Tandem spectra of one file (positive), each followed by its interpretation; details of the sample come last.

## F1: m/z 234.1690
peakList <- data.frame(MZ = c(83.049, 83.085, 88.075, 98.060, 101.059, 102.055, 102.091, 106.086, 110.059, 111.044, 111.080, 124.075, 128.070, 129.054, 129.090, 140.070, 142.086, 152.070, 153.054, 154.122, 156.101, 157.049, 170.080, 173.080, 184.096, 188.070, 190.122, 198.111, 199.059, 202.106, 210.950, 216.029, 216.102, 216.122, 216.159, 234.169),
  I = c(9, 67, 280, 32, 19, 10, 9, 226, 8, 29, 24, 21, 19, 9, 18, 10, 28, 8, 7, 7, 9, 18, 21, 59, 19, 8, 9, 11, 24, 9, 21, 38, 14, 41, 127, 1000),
  assignment = c(NA, "C6H11+", "C4H10NO+", "C5H8NO+", "C5H9O2+", NA, NA, "C4H12NO2+", NA, "C6H7O2+", "C7H11O+", "C7H10NO+", "C6H10NO2+", NA, "C7H13O2+", NA, NA, NA, NA, NA, NA, NA, NA, NA, NA, NA, NA, NA, NA, NA, NA, NA, NA, NA, "C11H22NO3+ (loss of H2O)", "C11H24NO4+ (precursor)"))
Ion formula C11H24NO4+; adduct and structure open. (p = 1.00). Eluted at 1.0 min.

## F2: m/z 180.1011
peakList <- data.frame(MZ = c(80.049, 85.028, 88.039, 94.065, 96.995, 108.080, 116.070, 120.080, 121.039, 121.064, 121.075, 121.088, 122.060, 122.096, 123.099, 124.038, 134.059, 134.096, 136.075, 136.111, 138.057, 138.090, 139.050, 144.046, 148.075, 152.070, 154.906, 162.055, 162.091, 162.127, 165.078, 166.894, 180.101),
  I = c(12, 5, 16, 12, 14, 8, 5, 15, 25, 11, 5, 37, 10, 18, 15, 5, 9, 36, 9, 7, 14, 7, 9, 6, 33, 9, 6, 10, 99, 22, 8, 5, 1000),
  assignment = c("C5H6N+", "C4H5O2+ (loss of C6H9N)", "C3H6NO2+ (loss of C7H8)", "C6H8N+ (loss of C4H6O2)", NA, "C7H10N+ (loss of C3H4O2)", "C5H10NO2+ (loss of C5H4)", "C8H10N+ (loss of C2H4O2)", NA, "C8H9O+ (loss of C2H5NO)", NA, "C8H11N+•", "C7H8NO+ (loss of C3H6O)", "C8H12N+ (loss of C2H2O2)", NA, "C6H6NO2+ (loss of C4H8)", "C8H8NO+ (loss of C2H6O)", "C9H12N+ (loss of CH2O2)", "C8H10NO+ (loss of C2H4O)", "C9H14N+ (loss of CO2)", NA, "C8H12NO+ (loss of C2H2O)", NA, NA, "C9H10NO+ (loss of CH4O)", "C8H10NO2+ (loss of C2H4)", NA, NA, "C10H12NO+ (loss of H2O)", NA, NA, NA, "C10H14NO2+ (precursor)"))
C10H14NO2+; most likely C10H13NO2 as [M+H]+. No structure assigned. (p = 0.80). Eluted at 0.6 min.

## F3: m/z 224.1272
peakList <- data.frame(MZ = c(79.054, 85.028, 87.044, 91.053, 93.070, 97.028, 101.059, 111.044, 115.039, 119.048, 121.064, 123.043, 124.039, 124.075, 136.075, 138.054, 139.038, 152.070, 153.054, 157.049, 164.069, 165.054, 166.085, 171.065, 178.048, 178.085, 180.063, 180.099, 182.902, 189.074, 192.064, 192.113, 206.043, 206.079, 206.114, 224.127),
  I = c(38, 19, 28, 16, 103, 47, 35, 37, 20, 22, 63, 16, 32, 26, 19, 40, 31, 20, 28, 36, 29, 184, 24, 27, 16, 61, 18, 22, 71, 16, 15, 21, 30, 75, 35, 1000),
  assignment = c("C6H7+", "C4H5O2+", "C4H7O2+", "C7H7+", "C7H9+", "C5H5O2+", "C5H9O2+", "C6H7O2+", "C5H7O3+", "C8H7O+", "C8H9O+", "C7H7O2+", "C6H6NO2+", "C7H10NO+", "C8H10NO+ (loss of C4H8O2)", "C7H8NO2+ (loss of C5H10O)", "C7H7O3+ (loss of C5H11N)", "C8H10NO2+ (loss of C4H8O)", "C8H9O3+ (loss of C4H9N)", NA, "C9H10NO2+ (loss of C3H8O)", "C9H9O3+ (loss of C3H9N)", "C9H12NO2+ (loss of C3H6O)", NA, NA, "C10H12NO2+ (loss of C2H6O)", NA, NA, NA, NA, NA, NA, NA, NA, NA, "C12H18NO3+ (precursor)"))
Ion formula C12H18NO3+; adduct and structure open. (p = 0.99). Eluted at 0.9 min.

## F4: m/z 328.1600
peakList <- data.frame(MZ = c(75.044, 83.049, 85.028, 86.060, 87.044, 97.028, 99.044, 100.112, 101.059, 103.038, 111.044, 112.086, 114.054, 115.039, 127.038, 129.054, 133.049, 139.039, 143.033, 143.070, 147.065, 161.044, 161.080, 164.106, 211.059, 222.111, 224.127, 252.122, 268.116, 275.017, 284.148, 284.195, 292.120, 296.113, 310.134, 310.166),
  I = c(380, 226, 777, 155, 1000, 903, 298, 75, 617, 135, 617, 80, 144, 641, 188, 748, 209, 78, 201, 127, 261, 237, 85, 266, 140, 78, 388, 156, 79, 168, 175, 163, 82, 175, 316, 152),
  assignment = c("C3H7O2+", "C5H7O+", "C4H5O2+", NA, "C4H7O2+", "C5H5O2+", "C5H7O2+", NA, "C5H9O2+", "C4H7O3+", "C6H7O2+", NA, NA, "C5H7O3+", "C6H7O3+", "C6H9O3+", "C5H9O4+", "C7H7O3+", "C6H7O4+", "C7H11O3+", "C6H11O4+", "C6H9O5+", "C7H13O4+", "C10H14NO+", "C10H11O5+", NA, NA, NA, NA, NA, NA, NA, NA, NA, NA, NA))
Ion formula C12H26NO9+; adduct and structure open. (p = 1.00). Eluted at 0.9 min.

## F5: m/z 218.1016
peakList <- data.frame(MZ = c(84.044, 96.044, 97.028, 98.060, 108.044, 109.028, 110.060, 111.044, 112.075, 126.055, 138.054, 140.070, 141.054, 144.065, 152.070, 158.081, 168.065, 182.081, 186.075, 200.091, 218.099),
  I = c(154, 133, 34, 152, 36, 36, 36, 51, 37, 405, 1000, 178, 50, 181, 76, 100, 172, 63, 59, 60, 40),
  assignment = c("C4H6NO+", "C5H6NO+", NA, "C5H8NO+", NA, NA, NA, "C6H7O2+", NA, "C6H8NO2+ (loss of C3H8O3)", "C7H8NO2+ (loss of C2H8O3)", "C7H10NO2+ (loss of C2H6O3)", "C7H9O3+ (loss of C2H7NO2)", "C6H10NO3+ (loss of C3H6O2)", "C8H10NO2+ (loss of CH6O3)", "C7H12NO3+ (loss of C2H4O2)", "C8H10NO3+ (loss of CH6O2)", "C9H12NO3+ (loss of 2 H2O)", "C8H12NO4+ (loss of CH4O)", "C9H14NO4+ (loss of H2O)", NA))
Ion formula C9H16NO5+; adduct and structure open. (p = 1.00). Eluted at 0.8 min.

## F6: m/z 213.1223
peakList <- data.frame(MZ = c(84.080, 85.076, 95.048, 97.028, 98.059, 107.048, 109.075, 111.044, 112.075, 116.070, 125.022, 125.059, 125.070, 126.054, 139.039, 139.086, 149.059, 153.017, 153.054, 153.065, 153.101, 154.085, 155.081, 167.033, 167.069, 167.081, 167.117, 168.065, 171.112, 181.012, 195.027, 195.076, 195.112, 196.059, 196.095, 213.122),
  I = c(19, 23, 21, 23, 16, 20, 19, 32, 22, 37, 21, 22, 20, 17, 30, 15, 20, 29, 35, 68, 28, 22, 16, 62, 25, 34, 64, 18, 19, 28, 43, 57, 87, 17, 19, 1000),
  assignment = c("C5H10N+", "C4H9N2+", "C6H7O+", "C5H5O2+", "C5H8NO+", "C7H7O+", "C6H9N2+", "C6H7O2+", "C6H10NO+", "C5H10NO2+ (loss of C5H7NO)", "C6H5O3+ (loss of C4H12N2)", "C7H9O2+ (loss of C3H8N2O)", "C6H9N2O+ (loss of C4H8O2)", "C6H8NO2+ (loss of C4H9NO)", "C7H7O3+ (loss of C3H10N2)", "C7H11N2O+ (loss of C3H6O2)", "C9H9O2+ (loss of CH8N2O)", NA, "C8H9O3+ (loss of C2H8N2)", "C7H9N2O2+ (loss of C3H8O)", "C8H13N2O+ (loss of C2H4O2)", "C8H12NO2+ (loss of C2H5NO)", "C7H11N2O2+ (loss of C3H6O)", NA, "C9H11O3+ (loss of CH6N2)", "C8H11N2O2+ (loss of C2H6O)", "C9H15N2O+ (loss of CH2O2)", "C8H10NO3+ (loss of C2H7N)", "C8H15N2O2+ (loss of C2H2O)", NA, NA, NA, "C10H15N2O2+ (loss of H2O)", NA, "C10H14NO3+ (loss of NH3)", "C10H17N2O3+ (precursor)"))
C10H17N2O3+; most likely C10H16N2O3 as [M+H]+. No structure assigned. (p = 0.83). Eluted at 0.9 min.
Ranked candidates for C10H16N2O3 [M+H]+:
  Pro-Pro, O=C(O)C1CCCN1C(=O)C1CCCN1, p=0.42
  none of these, p=0.58

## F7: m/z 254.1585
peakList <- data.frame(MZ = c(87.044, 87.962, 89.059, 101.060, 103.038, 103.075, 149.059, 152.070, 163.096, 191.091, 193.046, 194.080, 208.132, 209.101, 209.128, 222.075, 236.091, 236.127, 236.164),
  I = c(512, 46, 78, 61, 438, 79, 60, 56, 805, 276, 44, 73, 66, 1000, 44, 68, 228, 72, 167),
  assignment = c("C4H7O2+", NA, "C4H9O2+", "C5H9O2+", "C4H7O3+", "C5H11O2+", NA, "C8H10NO2+", "C7H15O4+ (loss of C3H9NO2)", "C8H15O5+ (loss of C2H9NO)", NA, NA, NA, "C8H17O6+ (loss of C2H7N)", NA, NA, NA, NA, NA))
C10H24NO6+; most likely C10H20O6 as [M+NH4]+. No structure assigned. (p = 0.93). Eluted at 1.6 min.
Ranked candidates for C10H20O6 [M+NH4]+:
  ethyl 2-[2-[2-(2-hydroxyethoxy)ethoxy]ethoxy]acetate, CCOC(=O)COCCOCCOCCO, p=0.23
  none of these, p=0.77

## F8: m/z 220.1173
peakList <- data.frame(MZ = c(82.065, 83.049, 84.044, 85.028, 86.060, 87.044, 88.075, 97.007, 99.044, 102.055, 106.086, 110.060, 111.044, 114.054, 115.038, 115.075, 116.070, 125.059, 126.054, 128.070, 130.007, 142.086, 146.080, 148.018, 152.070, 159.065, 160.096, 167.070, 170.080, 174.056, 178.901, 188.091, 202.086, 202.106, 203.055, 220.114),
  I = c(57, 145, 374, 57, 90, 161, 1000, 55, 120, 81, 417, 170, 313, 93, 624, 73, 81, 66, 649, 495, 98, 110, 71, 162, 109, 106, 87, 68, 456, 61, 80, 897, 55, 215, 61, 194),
  assignment = c("C5H8N+", "C5H7O+", "C4H6NO+", "C4H5O2+", "C4H8NO+", "C4H7O2+", "C4H10NO+", NA, "C5H7O2+", "C4H8NO2+", "C4H12NO2+", "C6H8NO+", "C6H7O2+", "C5H8NO2+", "C5H7O3+", "C6H11O2+", "C5H10NO2+", "C7H9O2+ (loss of C2H9NO3)", "C6H8NO2+ (loss of C3H10O3)", "C6H10NO2+ (loss of C3H8O3)", NA, "C7H12NO2+ (loss of C2H6O3)", "C6H12NO3+ (loss of C3H6O2)", NA, "C8H10NO2+ (loss of CH8O3)", "C7H11O4+ (loss of C2H7NO)", "C7H14NO3+ (loss of C2H4O2)", "C9H11O3+ (loss of 2 H2O + NH3)", "C8H12NO3+ (loss of CH6O2)", NA, NA, "C8H14NO4+ (loss of CH4O)", NA, "C9H16NO4+ (loss of H2O)", NA, NA))
C9H18NO5+; most likely C9H17NO5 as [M+H]+. No structure assigned. (p = 0.92). Eluted at 0.9 min.

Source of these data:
Source given for the study: environmental samples
Mass spectrometer: Q Exactive
Material: soil dissolved organic matter
Extract: solid phase extraction (PPL), methanol
Method: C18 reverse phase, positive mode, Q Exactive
Dataset: Soil DOM
